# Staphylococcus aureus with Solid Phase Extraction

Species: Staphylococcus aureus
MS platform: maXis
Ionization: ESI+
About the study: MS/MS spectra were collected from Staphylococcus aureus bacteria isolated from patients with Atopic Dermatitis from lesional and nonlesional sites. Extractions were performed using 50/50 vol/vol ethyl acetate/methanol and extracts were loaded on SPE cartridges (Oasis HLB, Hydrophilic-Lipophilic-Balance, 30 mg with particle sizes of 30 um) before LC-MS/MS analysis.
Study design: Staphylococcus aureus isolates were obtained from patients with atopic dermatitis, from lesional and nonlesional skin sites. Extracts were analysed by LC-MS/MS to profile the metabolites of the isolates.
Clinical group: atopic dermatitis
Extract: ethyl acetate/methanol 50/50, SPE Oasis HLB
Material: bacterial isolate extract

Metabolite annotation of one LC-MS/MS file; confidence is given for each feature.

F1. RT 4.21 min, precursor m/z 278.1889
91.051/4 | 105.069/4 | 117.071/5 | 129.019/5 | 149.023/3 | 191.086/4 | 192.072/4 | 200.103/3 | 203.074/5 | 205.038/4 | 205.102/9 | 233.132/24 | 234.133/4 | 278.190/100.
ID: Composition C20H24N+; not identified further.
Peak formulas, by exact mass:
  105.069 = C8H9+
  117.071 = C9H9+
  191.086 = C15H11+
  205.102 = C16H13+
  233.132 = C18H17+
  278.190 = precursor

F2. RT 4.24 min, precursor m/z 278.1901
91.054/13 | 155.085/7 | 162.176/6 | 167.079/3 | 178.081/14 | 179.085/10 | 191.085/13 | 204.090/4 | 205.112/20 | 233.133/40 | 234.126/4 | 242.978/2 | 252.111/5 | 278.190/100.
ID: Composition C20H24N+; not identified further.
Peak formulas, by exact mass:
  91.054 = C7H7+
  155.085 = C12H11+
  179.085 = C14H11+
  191.085 = C15H11+
  233.133 = C18H17+
  234.126 = C17H16N+
  278.190 = precursor

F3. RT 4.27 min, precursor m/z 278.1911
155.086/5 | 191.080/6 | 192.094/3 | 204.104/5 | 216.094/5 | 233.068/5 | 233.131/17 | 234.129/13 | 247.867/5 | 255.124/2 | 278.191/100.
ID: Composition C20H24N+; not identified further.
Peak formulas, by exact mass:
  155.086 = C12H11+
  233.131 = C18H17+
  234.129 = C17H16N+
  278.191 = precursor

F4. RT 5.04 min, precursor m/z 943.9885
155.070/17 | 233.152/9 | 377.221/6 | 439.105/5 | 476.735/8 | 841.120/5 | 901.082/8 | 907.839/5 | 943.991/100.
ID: Not annotated.

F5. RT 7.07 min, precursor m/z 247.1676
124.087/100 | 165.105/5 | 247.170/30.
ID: Composition C12H19N6+; not identified further.
Peak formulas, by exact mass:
  124.087 = C6H10N3+

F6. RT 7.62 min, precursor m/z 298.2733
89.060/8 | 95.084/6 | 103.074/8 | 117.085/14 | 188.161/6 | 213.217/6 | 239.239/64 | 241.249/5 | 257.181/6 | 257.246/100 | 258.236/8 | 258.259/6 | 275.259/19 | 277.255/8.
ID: Composition C18H36NO2+; not identified further.
Peak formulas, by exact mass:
  95.084 = C7H11+
  103.074 = C5H11O2+
  239.239 = C16H31O+
  241.249 = C16H33O+
  257.246 = C16H33O2+

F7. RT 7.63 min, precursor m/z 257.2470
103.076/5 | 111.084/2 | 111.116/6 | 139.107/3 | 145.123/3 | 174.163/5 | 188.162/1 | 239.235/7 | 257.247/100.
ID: Composition C16H33O2+; not identified further. Class: Fatty Acyls.
Peak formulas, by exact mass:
  103.076 = C5H11O2+
  111.116 = C8H15+
  145.123 = C8H17O2+
  239.235 = C16H31O+
  257.247 = precursor

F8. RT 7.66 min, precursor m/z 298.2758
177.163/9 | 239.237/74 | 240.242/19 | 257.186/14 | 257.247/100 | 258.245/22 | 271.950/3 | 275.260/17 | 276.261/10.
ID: Composition C18H36NO2+; not identified further.
Peak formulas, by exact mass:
  239.237 = C16H31O+
  257.247 = C16H33O2+

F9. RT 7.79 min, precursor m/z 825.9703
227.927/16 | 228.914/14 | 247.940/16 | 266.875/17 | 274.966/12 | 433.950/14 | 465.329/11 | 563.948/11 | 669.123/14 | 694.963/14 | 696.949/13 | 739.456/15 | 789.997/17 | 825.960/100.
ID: Unassigned.

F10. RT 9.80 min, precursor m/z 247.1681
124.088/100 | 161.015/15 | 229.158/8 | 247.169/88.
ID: Composition C16H23O2+; not identified further.
Peak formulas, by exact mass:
  229.158 = C16H21O+
  247.169 = precursor
